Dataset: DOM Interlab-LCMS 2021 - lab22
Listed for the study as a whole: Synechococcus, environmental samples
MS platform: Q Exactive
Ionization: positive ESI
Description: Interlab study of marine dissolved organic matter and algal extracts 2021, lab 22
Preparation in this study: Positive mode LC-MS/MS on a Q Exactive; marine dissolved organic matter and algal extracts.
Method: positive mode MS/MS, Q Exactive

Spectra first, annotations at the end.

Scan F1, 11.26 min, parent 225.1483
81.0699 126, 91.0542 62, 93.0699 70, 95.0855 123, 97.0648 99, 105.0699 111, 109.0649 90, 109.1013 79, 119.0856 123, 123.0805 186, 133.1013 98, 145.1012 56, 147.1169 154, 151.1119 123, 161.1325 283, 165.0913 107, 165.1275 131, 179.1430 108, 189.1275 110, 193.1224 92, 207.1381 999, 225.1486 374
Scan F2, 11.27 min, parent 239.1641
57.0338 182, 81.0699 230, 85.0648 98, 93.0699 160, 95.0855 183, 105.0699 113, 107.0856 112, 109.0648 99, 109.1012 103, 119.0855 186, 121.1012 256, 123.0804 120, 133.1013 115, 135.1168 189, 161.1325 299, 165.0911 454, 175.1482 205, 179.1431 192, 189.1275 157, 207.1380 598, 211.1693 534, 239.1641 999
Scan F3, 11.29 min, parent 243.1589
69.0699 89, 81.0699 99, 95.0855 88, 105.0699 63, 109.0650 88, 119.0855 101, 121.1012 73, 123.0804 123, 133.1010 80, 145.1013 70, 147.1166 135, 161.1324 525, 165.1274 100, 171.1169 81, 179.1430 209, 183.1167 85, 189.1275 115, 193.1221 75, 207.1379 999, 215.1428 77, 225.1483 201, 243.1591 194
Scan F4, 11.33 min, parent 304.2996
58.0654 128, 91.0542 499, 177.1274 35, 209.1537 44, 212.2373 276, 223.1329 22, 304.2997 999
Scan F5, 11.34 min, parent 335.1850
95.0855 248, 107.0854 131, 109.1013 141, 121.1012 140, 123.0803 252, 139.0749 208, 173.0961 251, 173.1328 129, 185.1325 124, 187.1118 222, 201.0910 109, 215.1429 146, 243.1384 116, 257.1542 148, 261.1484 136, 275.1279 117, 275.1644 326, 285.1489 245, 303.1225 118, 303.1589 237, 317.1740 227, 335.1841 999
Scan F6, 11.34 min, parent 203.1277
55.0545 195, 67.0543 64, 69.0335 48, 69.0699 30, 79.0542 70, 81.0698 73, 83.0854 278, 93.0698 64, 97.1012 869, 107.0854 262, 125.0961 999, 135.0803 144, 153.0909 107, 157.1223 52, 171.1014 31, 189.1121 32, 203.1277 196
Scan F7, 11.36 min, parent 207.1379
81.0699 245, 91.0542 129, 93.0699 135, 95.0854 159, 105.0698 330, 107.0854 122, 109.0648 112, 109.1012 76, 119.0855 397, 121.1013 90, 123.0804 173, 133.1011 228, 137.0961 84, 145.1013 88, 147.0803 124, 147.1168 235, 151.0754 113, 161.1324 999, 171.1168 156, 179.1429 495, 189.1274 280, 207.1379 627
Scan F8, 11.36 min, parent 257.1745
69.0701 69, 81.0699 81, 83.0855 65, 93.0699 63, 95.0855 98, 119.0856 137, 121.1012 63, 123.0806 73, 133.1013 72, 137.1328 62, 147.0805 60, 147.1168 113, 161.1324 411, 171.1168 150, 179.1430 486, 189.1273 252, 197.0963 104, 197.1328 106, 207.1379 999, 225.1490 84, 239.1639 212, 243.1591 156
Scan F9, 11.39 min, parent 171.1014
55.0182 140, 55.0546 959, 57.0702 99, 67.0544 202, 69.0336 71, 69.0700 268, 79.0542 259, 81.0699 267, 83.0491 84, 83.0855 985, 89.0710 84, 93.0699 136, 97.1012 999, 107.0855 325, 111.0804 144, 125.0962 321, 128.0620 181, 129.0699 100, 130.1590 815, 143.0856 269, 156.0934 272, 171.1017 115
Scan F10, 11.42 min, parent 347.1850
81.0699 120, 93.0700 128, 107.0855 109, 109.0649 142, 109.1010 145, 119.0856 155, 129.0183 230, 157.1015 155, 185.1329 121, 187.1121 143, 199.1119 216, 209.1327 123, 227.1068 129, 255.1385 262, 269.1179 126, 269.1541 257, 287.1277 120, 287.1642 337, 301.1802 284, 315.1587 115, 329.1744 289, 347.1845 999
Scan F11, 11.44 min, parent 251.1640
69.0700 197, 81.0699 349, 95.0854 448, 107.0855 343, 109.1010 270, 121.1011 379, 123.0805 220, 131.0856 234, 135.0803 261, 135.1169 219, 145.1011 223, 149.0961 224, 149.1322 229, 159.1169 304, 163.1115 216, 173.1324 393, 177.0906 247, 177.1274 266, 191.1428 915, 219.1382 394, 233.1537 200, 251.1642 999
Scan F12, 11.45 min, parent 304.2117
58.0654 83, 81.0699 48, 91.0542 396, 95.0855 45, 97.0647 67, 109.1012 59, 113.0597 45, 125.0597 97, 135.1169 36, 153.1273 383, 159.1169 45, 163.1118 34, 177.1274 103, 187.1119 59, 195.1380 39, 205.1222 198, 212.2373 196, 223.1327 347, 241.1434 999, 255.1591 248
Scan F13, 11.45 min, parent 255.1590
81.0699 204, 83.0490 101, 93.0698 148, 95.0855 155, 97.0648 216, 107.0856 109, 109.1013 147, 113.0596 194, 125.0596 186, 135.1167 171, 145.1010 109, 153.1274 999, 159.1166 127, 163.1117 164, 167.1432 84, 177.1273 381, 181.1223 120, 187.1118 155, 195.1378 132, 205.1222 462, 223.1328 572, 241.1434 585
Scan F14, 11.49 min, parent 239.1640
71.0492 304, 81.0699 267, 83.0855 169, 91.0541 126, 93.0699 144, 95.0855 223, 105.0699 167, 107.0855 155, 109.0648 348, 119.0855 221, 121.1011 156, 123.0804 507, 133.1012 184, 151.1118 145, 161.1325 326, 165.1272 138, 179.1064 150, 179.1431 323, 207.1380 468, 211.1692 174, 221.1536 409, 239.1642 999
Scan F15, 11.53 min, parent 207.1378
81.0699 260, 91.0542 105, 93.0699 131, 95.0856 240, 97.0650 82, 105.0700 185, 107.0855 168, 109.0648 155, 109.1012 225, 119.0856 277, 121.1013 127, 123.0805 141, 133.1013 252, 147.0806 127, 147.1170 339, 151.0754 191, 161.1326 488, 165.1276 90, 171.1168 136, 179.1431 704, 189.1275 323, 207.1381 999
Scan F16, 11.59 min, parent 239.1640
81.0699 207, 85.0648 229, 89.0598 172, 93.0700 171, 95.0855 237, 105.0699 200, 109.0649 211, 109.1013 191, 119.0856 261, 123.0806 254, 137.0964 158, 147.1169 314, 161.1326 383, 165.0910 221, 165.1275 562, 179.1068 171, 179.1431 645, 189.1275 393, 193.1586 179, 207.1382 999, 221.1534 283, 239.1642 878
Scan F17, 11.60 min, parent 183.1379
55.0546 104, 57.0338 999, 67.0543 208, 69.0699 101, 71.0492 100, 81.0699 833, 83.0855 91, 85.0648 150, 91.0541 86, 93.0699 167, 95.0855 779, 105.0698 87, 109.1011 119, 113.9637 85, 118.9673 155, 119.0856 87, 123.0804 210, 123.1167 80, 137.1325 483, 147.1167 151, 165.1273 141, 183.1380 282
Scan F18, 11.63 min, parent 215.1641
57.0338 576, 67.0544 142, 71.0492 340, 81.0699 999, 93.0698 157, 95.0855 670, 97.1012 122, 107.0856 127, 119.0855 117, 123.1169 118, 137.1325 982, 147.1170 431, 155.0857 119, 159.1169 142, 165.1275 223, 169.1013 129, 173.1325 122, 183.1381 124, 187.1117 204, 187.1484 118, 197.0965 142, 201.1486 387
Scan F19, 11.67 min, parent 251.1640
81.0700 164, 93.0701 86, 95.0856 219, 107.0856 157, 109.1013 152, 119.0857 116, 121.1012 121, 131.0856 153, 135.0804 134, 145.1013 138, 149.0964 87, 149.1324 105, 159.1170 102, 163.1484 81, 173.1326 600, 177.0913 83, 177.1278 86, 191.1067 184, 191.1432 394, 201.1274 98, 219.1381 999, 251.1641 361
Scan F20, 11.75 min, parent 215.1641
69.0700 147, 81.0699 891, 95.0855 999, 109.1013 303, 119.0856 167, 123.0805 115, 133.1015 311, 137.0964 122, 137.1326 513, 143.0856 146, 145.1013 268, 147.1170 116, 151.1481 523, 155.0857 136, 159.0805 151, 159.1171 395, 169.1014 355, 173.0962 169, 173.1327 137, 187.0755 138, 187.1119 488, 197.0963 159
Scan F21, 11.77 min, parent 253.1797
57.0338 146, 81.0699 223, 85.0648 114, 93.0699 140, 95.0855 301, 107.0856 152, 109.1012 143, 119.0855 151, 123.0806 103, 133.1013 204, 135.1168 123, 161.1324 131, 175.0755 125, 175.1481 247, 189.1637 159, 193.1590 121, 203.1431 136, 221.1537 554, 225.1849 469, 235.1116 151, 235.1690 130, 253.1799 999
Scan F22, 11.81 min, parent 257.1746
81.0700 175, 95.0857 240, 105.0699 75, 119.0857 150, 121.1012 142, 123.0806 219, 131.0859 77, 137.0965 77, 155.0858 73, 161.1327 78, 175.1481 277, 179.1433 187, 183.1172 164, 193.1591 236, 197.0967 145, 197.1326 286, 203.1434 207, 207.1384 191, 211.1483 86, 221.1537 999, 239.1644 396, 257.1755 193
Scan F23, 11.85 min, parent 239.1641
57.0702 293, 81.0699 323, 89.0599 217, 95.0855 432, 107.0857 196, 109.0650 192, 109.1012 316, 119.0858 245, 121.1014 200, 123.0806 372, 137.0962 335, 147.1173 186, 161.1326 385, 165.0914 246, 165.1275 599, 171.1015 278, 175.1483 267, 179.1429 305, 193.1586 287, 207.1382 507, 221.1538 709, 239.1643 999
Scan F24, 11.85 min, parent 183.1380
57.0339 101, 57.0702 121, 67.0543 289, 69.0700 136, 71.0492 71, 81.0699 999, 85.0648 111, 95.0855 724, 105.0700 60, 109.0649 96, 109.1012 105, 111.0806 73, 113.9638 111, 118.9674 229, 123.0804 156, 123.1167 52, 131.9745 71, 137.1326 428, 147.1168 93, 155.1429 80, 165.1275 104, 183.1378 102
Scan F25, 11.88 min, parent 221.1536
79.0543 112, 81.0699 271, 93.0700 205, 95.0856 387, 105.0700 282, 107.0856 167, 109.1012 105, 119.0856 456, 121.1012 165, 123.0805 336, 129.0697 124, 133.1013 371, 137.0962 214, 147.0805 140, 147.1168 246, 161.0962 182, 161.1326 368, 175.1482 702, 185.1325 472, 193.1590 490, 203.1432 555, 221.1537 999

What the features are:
F1 (225.1483): The ion is C13H21O3+.
Fragment ions: 81.0699 = C6H9+; 91.0542 = C7H7+; 93.0699 = C7H9+; 95.0855 = C7H11+; 97.0648 = C6H9O+; 105.0699 = C8H9+; 109.0649 = C7H9O+; 109.1013 = C8H13+; 119.0856 = C9H11+; 123.0805 = C8H11O+; 133.1013 = C10H13+ loss of C3H8O3; 145.1012 = C11H13+ loss of C2H8O3; 147.1169 = C11H15+ loss of C2H6O3; 151.1119 = C10H15O+ loss of C3H6O2; 161.1325 = C12H17+ loss of CH2O2 + H2O; 165.0913 = C10H13O2+ loss of C3H8O; 165.1275 = C11H17O+ loss of C2H4O2; 179.1430 = C12H19O+ loss of CH2O2; 189.1275 = C13H17O+ loss of 2 H2O; 193.1224 = C12H17O2+ loss of CH4O; 207.1381 = C13H19O2+ loss of H2O; 225.1486 = precursor
F2 (239.1641): The ion is C14H23O3+.
Fragment ions: 57.0338 = C3H5O+; 81.0699 = C6H9+; 85.0648 = C5H9O+; 93.0699 = C7H9+; 95.0855 = C7H11+; 105.0699 = C8H9+; 107.0856 = C8H11+; 109.0648 = C7H9O+; 109.1012 = C8H13+; 119.0855 = C9H11+; 121.1012 = C9H13+; 123.0804 = C8H11O+; 133.1013 = C10H13+; 135.1168 = C10H15+; 161.1325 = C12H17+ loss of C2H6O3; 165.0911 = C10H13O2+ loss of C4H10O; 175.1482 = C13H19+ loss of CH2O2 + H2O; 179.1431 = C12H19O+ loss of C2H4O2; 189.1275 = C13H17O+ loss of CH6O2; 207.1380 = C13H19O2+ loss of CH4O; 211.1693 = C13H23O2+ loss of CO; 239.1641 = precursor
F3 (243.1589): The ion is C13H23O4+.
Fragment ions: 69.0699 = C5H9+; 81.0699 = C6H9+; 95.0855 = C7H11+; 105.0699 = C8H9+; 109.0650 = C7H9O+; 119.0855 = C9H11+; 121.1012 = C9H13+; 123.0804 = C8H11O+; 133.1010 = C10H13+; 145.1013 = C11H13+ loss of C2H10O4; 147.1166 = C11H15+ loss of C2H8O4; 161.1324 = C12H17+ loss of CH6O4; 165.1274 = C11H17O+ loss of C2H6O3; 171.1169 = C13H15+ loss of H8O4; 179.1430 = C12H19O+ loss of CH2O2 + H2O; 189.1275 = C13H17O+ loss of 3 H2O; 193.1221 = C12H17O2+ loss of CH6O2; 207.1379 = C13H19O2+ loss of 2 H2O; 225.1483 = C13H21O3+ loss of H2O; 243.1591 = precursor
F4 (304.2996): Benzododecinium, CCCCCCCCCCCC[N+](C)(C)Cc1ccccc1 or a close isomer (C21H38N, [M]+).
Chance of each structure for C21H38N [M]+: Benzododecinium, CCCCCCCCCCCC[N+](C)(C)Cc1ccccc1: 0.96; other: 0.04
Fragment ions: 58.0654 = C3H8N+; 91.0542 = C7H7+; 212.2373 = C14H30N+ loss of C7H8; 304.2997 = precursor
F5 (335.1850): The ion is C19H27O5+.
Fragment ions: 95.0855 = C7H11+; 107.0854 = C8H11+; 109.1013 = C8H13+; 121.1012 = C9H13+; 123.0803 = C8H11O+; 139.0749 = C8H11O2+; 173.0961 = C12H13O+; 173.1328 = C13H17+; 185.1325 = C14H17+; 187.1118 = C13H15O+; 201.0910 = C13H13O2+; 215.1429 = C15H19O+; 243.1384 = C16H19O2+ loss of C3H8O3; 257.1542 = C17H21O2+ loss of C2H6O3; 261.1484 = C16H21O3+ loss of C3H6O2; 275.1279 = C16H19O4+ loss of C3H8O; 275.1644 = C17H23O3+ loss of C2H4O2; 285.1489 = C18H21O3+ loss of CH6O2; 303.1589 = C18H23O4+ loss of CH4O; 317.1740 = C19H25O4+ loss of H2O; 335.1841 = precursor
F6 (203.1277): The ion is C10H19O4+. May be an in-source fragment.
Fragment ions: 55.0545 = C4H7+; 67.0543 = C5H7+; 69.0335 = C4H5O+; 79.0542 = C6H7+; 81.0698 = C6H9+; 83.0854 = C6H11+; 93.0698 = C7H9+; 97.1012 = C7H13+; 107.0854 = C8H11+ loss of C2H8O4; 125.0961 = C8H13O+ loss of C2H6O3; 135.0803 = C9H11O+ loss of CH8O3; 153.0909 = C9H13O2+ loss of CH6O2; 157.1223 = C9H17O2+ loss of CH2O2; 203.1277 = precursor
F7 (207.1379): The ion is C13H19O2+. May be an in-source fragment of F8.
Fragment ions: 81.0699 = C6H9+; 91.0542 = C7H7+; 93.0699 = C7H9+; 95.0854 = C7H11+; 105.0698 = C8H9+; 107.0854 = C8H11+; 109.0648 = C7H9O+ loss of C6H10O; 109.1012 = C8H13+ loss of C5H6O2; 119.0855 = C9H11+ loss of C4H8O2; 121.1013 = C9H13+ loss of C4H6O2; 123.0804 = C8H11O+ loss of C5H8O; 133.1011 = C10H13+ loss of C3H6O2; 137.0961 = C9H13O+ loss of C4H6O; 145.1013 = C11H13+ loss of C2H6O2; 147.0803 = C10H11O+ loss of C3H8O; 147.1168 = C11H15+ loss of C2H4O2; 151.0754 = C9H11O2+ loss of C4H8; 161.1324 = C12H17+ loss of CH2O2; 171.1168 = C13H15+ loss of 2 H2O; 179.1429 = C12H19O+ loss of CO; 189.1274 = C13H17O+ loss of H2O; 207.1379 = precursor
F8 (257.1745): The ion is C14H25O4+.
Fragment ions: 69.0701 = C5H9+; 81.0699 = C6H9+; 83.0855 = C6H11+; 93.0699 = C7H9+; 95.0855 = C7H11+; 119.0856 = C9H11+; 121.1012 = C9H13+; 123.0806 = C8H11O+; 133.1013 = C10H13+; 137.1328 = C10H17+; 147.1168 = C11H15+; 161.1324 = C12H17+ loss of C2H8O4; 171.1168 = C13H15+ loss of CH10O4; 179.1430 = C12H19O+ loss of C2H6O3; 189.1273 = C13H17O+ loss of CH8O3; 207.1379 = C13H19O2+ loss of CH6O2; 225.1490 = C13H21O3+ loss of CH4O; 239.1639 = C14H23O3+ loss of H2O; 243.1591 = C13H23O4+ loss of CH2
F9 (171.1014): The ion is C9H15O3+. Likely class: Lactones.
Fragment ions: 55.0182 = C3H3O+; 55.0546 = C4H7+; 57.0702 = C4H9+; 67.0544 = C5H7+; 69.0336 = C4H5O+; 69.0700 = C5H9+; 79.0542 = C6H7+ loss of C3H8O3; 81.0699 = C6H9+ loss of C3H6O3; 83.0491 = C5H7O+ loss of C4H8O2; 83.0855 = C6H11+ loss of C3H4O3; 93.0699 = C7H9+ loss of C2H6O3; 97.1012 = C7H13+ loss of C2H2O3; 107.0855 = C8H11+ loss of CH2O2 + H2O; 111.0804 = C7H11O+ loss of C2H4O2; 125.0962 = C8H13O+ loss of CH2O2; 171.1017 = precursor
F10 (347.1850): The ion is C20H27O5+.
Fragment ions: 81.0699 = C6H9+; 93.0700 = C7H9+; 107.0855 = C8H11+; 109.0649 = C7H9O+; 109.1010 = C8H13+; 119.0856 = C9H11+; 129.0183 = C5H5O4+; 157.1015 = C12H13+; 185.1329 = C14H17+; 187.1121 = C13H15O+; 199.1119 = C14H15O+; 209.1327 = C16H17+; 227.1068 = C15H15O2+; 255.1385 = C17H19O2+ loss of C3H8O3; 269.1179 = C17H17O3+ loss of C3H10O2; 269.1541 = C18H21O2+ loss of C2H6O3; 287.1277 = C17H19O4+ loss of C3H8O; 287.1642 = C18H23O3+ loss of C2H4O2; 301.1802 = C19H25O3+ loss of CH2O2; 315.1587 = C19H23O4+ loss of CH4O; 329.1744 = C20H25O4+ loss of H2O; 347.1845 = precursor
F11 (251.1640): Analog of Methyl jasmonate (CCC=CCC1C(=O)CCC1CC(=O)OC); mass difference +26.0157, +C2H2. 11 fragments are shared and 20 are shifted. Likely C15H22O3, observed as [M+H]+. The formula is firmer than the structure.
Fragment ions: 69.0700 = C5H9+; 81.0699 = C6H9+; 95.0854 = C7H11+; 107.0855 = C8H11+; 109.1010 = C8H13+; 121.1011 = C9H13+; 123.0805 = C8H11O+; 131.0856 = C10H11+; 135.0803 = C9H11O+; 135.1169 = C10H15+; 145.1011 = C11H13+; 149.0961 = C10H13O+; 149.1322 = C11H17+; 159.1169 = C12H15+ loss of C3H8O3; 173.1324 = C13H17+ loss of C2H6O3; 177.0906 = C11H13O2+ loss of C4H10O; 177.1274 = C12H17O+ loss of C3H6O2; 191.1428 = C13H19O+ loss of C2H4O2; 219.1382 = C14H19O2+ loss of CH4O; 233.1537 = C15H21O2+ loss of H2O; 251.1642 = precursor
F12 (304.2117): The ion is C15H30NO5+.
Fragment ions: 81.0699 = C6H9+; 91.0542 = C7H7+; 95.0855 = C7H11+; 97.0647 = C6H9O+; 109.1012 = C8H13+; 113.0597 = C6H9O2+; 125.0597 = C7H9O2+; 153.1273 = C10H17O+; 159.1169 = C12H15+; 177.1274 = C12H17O+; 187.1119 = C13H15O+; 205.1222 = C13H17O2+ loss of C2H13NO3; 223.1327 = C13H19O3+ loss of C2H11NO2; 241.1434 = C13H21O4+ loss of C2H9NO; 255.1591 = C14H23O4+ loss of CH7NO
F13 (255.1590): The ion is C14H23O4+.
Fragment ions: 81.0699 = C6H9+; 83.0490 = C5H7O+; 93.0698 = C7H9+; 95.0855 = C7H11+; 97.0648 = C6H9O+; 107.0856 = C8H11+; 109.1013 = C8H13+; 113.0596 = C6H9O2+; 125.0596 = C7H9O2+; 135.1167 = C10H15+; 145.1010 = C11H13+; 153.1274 = C10H17O+; 159.1166 = C12H15+ loss of C2H8O4; 163.1117 = C11H15O+ loss of C3H8O3; 167.1432 = C11H19O+ loss of C3H4O3; 177.1273 = C12H17O+ loss of C2H6O3; 181.1223 = C11H17O2+ loss of C3H6O2; 187.1118 = C13H15O+ loss of CH8O3; 195.1378 = C12H19O2+ loss of C2H4O2; 205.1222 = C13H17O2+ loss of CH6O2; 223.1328 = C13H19O3+ loss of CH4O; 241.1434 = C13H21O4+ loss of CH2
F14 (239.1640): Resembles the [M+H]+ spectrum of Methyl jasmonate (CCC=CCC1C(=O)CCC1CC(=O)OC, m/z 225.1485); the precursor differs by +CH2. (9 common, 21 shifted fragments) Formula C14H22O3, [M+H]+. The scaffold is a hypothesis.
Fragment ions: 71.0492 = C4H7O+; 81.0699 = C6H9+; 83.0855 = C6H11+; 91.0541 = C7H7+; 93.0699 = C7H9+; 95.0855 = C7H11+; 105.0699 = C8H9+; 107.0855 = C8H11+; 109.0648 = C7H9O+; 119.0855 = C9H11+; 121.1011 = C9H13+; 123.0804 = C8H11O+; 133.1012 = C10H13+; 151.1118 = C10H15O+ loss of C4H8O2; 161.1325 = C12H17+ loss of C2H6O3; 165.1272 = C11H17O+ loss of C3H6O2; 179.1064 = C11H15O2+ loss of C3H8O; 179.1431 = C12H19O+ loss of C2H4O2; 207.1380 = C13H19O2+ loss of CH4O; 221.1536 = C14H21O2+ loss of H2O; 239.1642 = precursor
F15 (207.1378): The ion is C13H19O2+.
Fragment ions: 81.0699 = C6H9+; 91.0542 = C7H7+; 93.0699 = C7H9+; 95.0856 = C7H11+; 97.0650 = C6H9O+; 105.0700 = C8H9+; 107.0855 = C8H11+; 109.0648 = C7H9O+ loss of C6H10O; 109.1012 = C8H13+ loss of C5H6O2; 119.0856 = C9H11+ loss of C4H8O2; 121.1013 = C9H13+ loss of C4H6O2; 123.0805 = C8H11O+ loss of C5H8O; 133.1013 = C10H13+ loss of C3H6O2; 147.0806 = C10H11O+ loss of C3H8O; 147.1170 = C11H15+ loss of C2H4O2; 151.0754 = C9H11O2+ loss of C4H8; 161.1326 = C12H17+ loss of CH2O2; 165.1276 = C11H17O+ loss of C2H2O; 171.1168 = C13H15+ loss of 2 H2O; 179.1431 = C12H19O+ loss of CO; 189.1275 = C13H17O+ loss of H2O; 207.1381 = precursor
F16 (239.1640): Level 3: related to the [M+H]+ ion of Methyl jasmonate, CCC=CCC1C(=O)CCC1CC(=O)OC, with +CH2 (+14.0157 Da). (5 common, 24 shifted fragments) Ion C14H23O3+, neutral C14H22O3. Probably one more CH2 (methylated form or homolog); the site is not known. Treat the relationship as a lead only.
Fragment ions: 81.0699 = C6H9+; 85.0648 = C5H9O+; 93.0700 = C7H9+; 95.0855 = C7H11+; 105.0699 = C8H9+; 109.0649 = C7H9O+; 109.1013 = C8H13+; 119.0856 = C9H11+; 123.0806 = C8H11O+; 137.0964 = C9H13O+; 147.1169 = C11H15+ loss of C3H8O3; 161.1326 = C12H17+ loss of C2H6O3; 165.0910 = C10H13O2+ loss of C4H10O; 165.1275 = C11H17O+ loss of C3H6O2; 179.1068 = C11H15O2+ loss of C3H8O; 179.1431 = C12H19O+ loss of C2H4O2; 189.1275 = C13H17O+ loss of CH6O2; 207.1382 = C13H19O2+ loss of CH4O; 221.1534 = C14H21O2+ loss of H2O; 239.1642 = precursor
F17 (183.1379): The ion is C11H19O2+.
Fragment ions: 55.0546 = C4H7+; 57.0338 = C3H5O+; 67.0543 = C5H7+; 69.0699 = C5H9+; 71.0492 = C4H7O+; 81.0699 = C6H9+; 83.0855 = C6H11+; 85.0648 = C5H9O+ loss of C6H10O; 91.0541 = C7H7+ loss of C4H12O2; 93.0699 = C7H9+ loss of C4H10O2; 95.0855 = C7H11+ loss of C4H8O2; 105.0698 = C8H9+ loss of C3H10O2; 109.1011 = C8H13+ loss of C3H6O2; 119.0856 = C9H11+ loss of C2H8O2; 123.0804 = C8H11O+ loss of C3H8O; 123.1167 = C9H15+ loss of C2H4O2; 137.1325 = C10H17+ loss of CH2O2; 147.1167 = C11H15+ loss of 2 H2O; 165.1273 = C11H17O+ loss of H2O; 183.1380 = precursor
F18 (215.1641): Ion C12H23O3+, likely [M+H]+ of C12H22O3; structure open.
Fragment ions: 57.0338 = C3H5O+; 67.0544 = C5H7+; 71.0492 = C4H7O+; 81.0699 = C6H9+; 93.0698 = C7H9+; 95.0855 = C7H11+; 97.1012 = C7H13+; 107.0856 = C8H11+; 119.0855 = C9H11+ loss of C3H12O3; 123.1169 = C9H15+ loss of C3H8O3; 137.1325 = C10H17+ loss of C2H6O3; 147.1170 = C11H15+ loss of CH8O3; 165.1275 = C11H17O+ loss of CH6O2; 183.1381 = C11H19O2+ loss of CH4O; 201.1486 = C11H21O3+ loss of CH2
F19 (251.1640): Level 3: related to the [M+H]+ ion of Methyl jasmonate, CCC=CCC1C(=O)CCC1CC(=O)OC, with +C2H2 (+26.0157 Da). 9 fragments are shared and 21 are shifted. So [M+H]+ of C15H22O3. Likely change: C2H2 more (two carbons and a double bond). The scaffold is a hypothesis.
Fragment ions: 81.0700 = C6H9+; 93.0701 = C7H9+; 95.0856 = C7H11+; 107.0856 = C8H11+; 109.1013 = C8H13+; 119.0857 = C9H11+; 121.1012 = C9H13+; 131.0856 = C10H11+; 135.0804 = C9H11O+; 145.1013 = C11H13+; 149.0964 = C10H13O+; 149.1324 = C11H17+; 159.1170 = C12H15+ loss of C3H8O3; 173.1326 = C13H17+ loss of C2H6O3; 177.0913 = C11H13O2+ loss of C4H10O; 177.1278 = C12H17O+ loss of C3H6O2; 191.1067 = C12H15O2+ loss of C3H8O; 191.1432 = C13H19O+ loss of C2H4O2; 201.1274 = C14H17O+ loss of CH6O2; 219.1381 = C14H19O2+ loss of CH4O; 251.1641 = precursor
F20 (215.1641): The ion is C12H23O3+.
Fragment ions: 69.0700 = C5H9+; 81.0699 = C6H9+; 95.0855 = C7H11+; 109.1013 = C8H13+; 119.0856 = C9H11+ loss of C3H12O3; 133.1015 = C10H13+ loss of C2H10O3; 137.0964 = C9H13O+ loss of C3H10O2; 137.1326 = C10H17+ loss of C2H6O3; 145.1013 = C11H13+ loss of CH10O3; 147.1170 = C11H15+ loss of CH8O3; 151.1481 = C11H19+ loss of CH2O2 + H2O
F21 (253.1797): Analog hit: Methyl jasmonate | CCC=CCC1C(=O)CCC1CC(=O)OC | [M+H]+ | delta +28.0313 | +C2H4. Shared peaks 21, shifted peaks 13. So [M+H]+ of C15H24O3. The formula is firmer than the structure.
Fragment ions: 57.0338 = C3H5O+; 81.0699 = C6H9+; 85.0648 = C5H9O+; 93.0699 = C7H9+; 95.0855 = C7H11+; 107.0856 = C8H11+; 109.1012 = C8H13+; 119.0855 = C9H11+; 123.0806 = C8H11O+; 133.1013 = C10H13+; 135.1168 = C10H15+; 161.1324 = C12H17+ loss of C3H8O3; 175.1481 = C13H19+ loss of C2H6O3; 189.1637 = C14H21+ loss of CH2O2 + H2O; 193.1590 = C13H21O+ loss of C2H4O2; 203.1431 = C14H19O+ loss of CH6O2; 221.1537 = C14H21O2+ loss of CH4O; 235.1690 = C15H23O2+ loss of H2O; 253.1799 = precursor
F22 (257.1746): The ion is C14H25O4+.
Fragment ions: 81.0700 = C6H9+; 95.0857 = C7H11+; 105.0699 = C8H9+; 119.0857 = C9H11+; 121.1012 = C9H13+; 123.0806 = C8H11O+; 131.0859 = C10H11+; 137.0965 = C9H13O+; 155.0858 = C12H11+; 161.1327 = C12H17+ loss of C2H8O4; 175.1481 = C13H19+ loss of CH6O4; 179.1433 = C12H19O+ loss of C2H6O3; 193.1591 = C13H21O+ loss of CH2O2 + H2O; 203.1434 = C14H19O+ loss of 3 H2O; 207.1384 = C13H19O2+ loss of CH6O2; 221.1537 = C14H21O2+ loss of 2 H2O; 239.1644 = C14H23O3+ loss of H2O; 257.1755 = precursor
F23 (239.1641): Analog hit: Methyl jasmonate | CCC=CCC1C(=O)CCC1CC(=O)OC | [M+H]+ | delta +14.0157 | +CH2. (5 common, 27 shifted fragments) So [M+H]+ of C14H22O3. The link is tentative. Possibly an in-source product of F22.
Fragment ions: 57.0702 = C4H9+; 81.0699 = C6H9+; 95.0855 = C7H11+; 107.0857 = C8H11+; 109.0650 = C7H9O+; 109.1012 = C8H13+; 119.0858 = C9H11+; 121.1014 = C9H13+; 123.0806 = C8H11O+; 137.0962 = C9H13O+; 147.1173 = C11H15+ loss of C3H8O3; 161.1326 = C12H17+ loss of C2H6O3; 165.0914 = C10H13O2+ loss of C4H10O; 165.1275 = C11H17O+ loss of C3H6O2; 175.1483 = C13H19+ loss of CH2O2 + H2O; 179.1429 = C12H19O+ loss of C2H4O2; 207.1382 = C13H19O2+ loss of CH4O; 221.1538 = C14H21O2+ loss of H2O; 239.1643 = precursor
F24 (183.1380): Ion C11H19O2+, likely [M+H]+ of C11H18O2; structure open.
Fragment ions: 57.0339 = C3H5O+; 57.0702 = C4H9+; 67.0543 = C5H7+; 69.0700 = C5H9+; 71.0492 = C4H7O+; 81.0699 = C6H9+; 85.0648 = C5H9O+ loss of C6H10O; 95.0855 = C7H11+ loss of C4H8O2; 105.0700 = C8H9+ loss of C3H10O2; 109.0649 = C7H9O+ loss of C4H10O; 109.1012 = C8H13+ loss of C3H6O2; 111.0806 = C7H11O+ loss of C4H8O; 123.0804 = C8H11O+ loss of C3H8O; 123.1167 = C9H15+ loss of C2H4O2; 137.1326 = C10H17+ loss of CH2O2; 147.1168 = C11H15+ loss of 2 H2O; 155.1429 = C10H19O+ loss of CO; 165.1275 = C11H17O+ loss of H2O; 183.1378 = precursor
F25 (221.1536): The ion is C14H21O2+.
Fragment ions: 79.0543 = C6H7+; 81.0699 = C6H9+; 93.0700 = C7H9+; 95.0856 = C7H11+; 105.0700 = C8H9+; 107.0856 = C8H11+; 109.1012 = C8H13+; 119.0856 = C9H11+; 121.1012 = C9H13+; 123.0805 = C8H11O+ loss of C6H10O; 133.1013 = C10H13+ loss of C4H8O2; 137.0962 = C9H13O+ loss of C5H8O; 147.0805 = C10H11O+ loss of C4H10O; 147.1168 = C11H15+ loss of C3H6O2; 161.0962 = C11H13O+ loss of C3H8O; 161.1326 = C12H17+ loss of C2H4O2; 175.1482 = C13H19+ loss of CH2O2; 185.1325 = C14H17+ loss of 2 H2O; 193.1590 = C13H21O+ loss of CO; 203.1432 = C14H19O+ loss of H2O; 221.1537 = precursor
